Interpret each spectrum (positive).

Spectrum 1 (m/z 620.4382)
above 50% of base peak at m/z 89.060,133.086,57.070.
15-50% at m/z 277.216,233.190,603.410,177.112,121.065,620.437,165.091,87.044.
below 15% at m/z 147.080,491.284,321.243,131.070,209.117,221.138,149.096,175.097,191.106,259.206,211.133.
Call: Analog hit: Nonoxynol-9 | CCCCCCCCCc1ccc(OCCOCCOCCOCCOCCOCCOCCOCCOCCO)cc1 | [M+NH4]+ | delta -14.0157 | -CH2. (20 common, 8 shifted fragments) That gives C32H58O10 ([M+NH4]+). Likely change: one CH2 fewer (demethylated form or lower homolog). Treat the relationship as a lead only. It comes off at 468 s.
Peaks:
- 57.070 C4H9+
- 87.044 C4H7O2+
- 89.060 C4H9O2+
- 121.065 C8H9O+
- 131.070 C6H11O3+
- 133.086 C6H13O3+
- 147.080 C10H11O+
- 149.096 C10H13O+
- 165.091 C10H13O2+
- 175.097 C8H15O4+
- 177.112 C8H17O4+
- 191.106 C12H15O2+
- 209.117 C12H17O3+
- 211.133 C12H19O3+
- 221.138 C10H21O5+
- 233.190 C16H25O+
- 259.206 C18H27O+
- 277.216 C18H29O2+
- 321.243 C20H33O3+
- 491.284 C24H43O10+
- 603.410 C32H59O10+
- 620.437 C32H62NO10+ (precursor)

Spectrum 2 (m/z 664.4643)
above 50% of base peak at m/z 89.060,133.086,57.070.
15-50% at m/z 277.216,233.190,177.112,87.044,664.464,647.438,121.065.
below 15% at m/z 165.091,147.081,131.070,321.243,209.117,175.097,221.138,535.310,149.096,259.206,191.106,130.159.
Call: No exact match. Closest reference: Nonoxynol-9, CCCCCCCCCc1ccc(OCCOCCOCCOCCOCCOCCOCCOCCOCCO)cc1 ([M+NH4]+ 634.4525), shifted by +30.0106 (+CH2O). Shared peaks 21, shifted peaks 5. So [M+NH4]+ of C34H62O11. The link is tentative. It comes off at 468 s.
Peaks:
- 57.070 C4H9+
- 87.044 C4H7O2+
- 89.060 C4H9O2+
- 121.065 C8H9O+
- 131.070 C6H11O3+
- 133.086 C6H13O3+
- 147.081 C10H11O+
- 149.096 C10H13O+
- 165.091 C10H13O2+
- 175.097 C8H15O4+
- 177.112 C8H17O4+
- 191.106 C12H15O2+
- 209.117 C12H17O3+
- 221.138 C10H21O5+
- 277.216 C18H29O2+
- 321.243 C20H33O3+
- 647.438 C34H63O11+
- 664.464 C34H66NO11+ (precursor)

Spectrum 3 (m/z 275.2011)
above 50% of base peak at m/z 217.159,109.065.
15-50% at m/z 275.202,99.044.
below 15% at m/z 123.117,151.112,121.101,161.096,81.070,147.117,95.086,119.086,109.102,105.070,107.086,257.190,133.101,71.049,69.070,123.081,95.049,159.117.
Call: Ion formula C18H27O2+; adduct and structure open. Confidence 0.99. It comes off at 467 s.
Peaks:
- 81.070 C6H9+
- 99.044 C5H7O2+
- 109.065 C7H9O+
- 121.101 C9H13+
- 123.117 C9H15+
- 147.117 C11H15+
- 151.112 C10H15O+
- 161.096 C11H13O+
- 217.159 C15H21O+
- 275.202 C18H27O2+ (precursor)

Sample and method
Organism listed for the study: Cyanobacteria
Instrument: Q Exactive
Study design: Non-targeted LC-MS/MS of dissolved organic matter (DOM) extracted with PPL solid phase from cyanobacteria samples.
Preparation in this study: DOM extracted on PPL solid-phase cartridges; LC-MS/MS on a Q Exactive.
Material: dissolved organic matter PPL extract
Extract: PPL solid phase extraction
Title: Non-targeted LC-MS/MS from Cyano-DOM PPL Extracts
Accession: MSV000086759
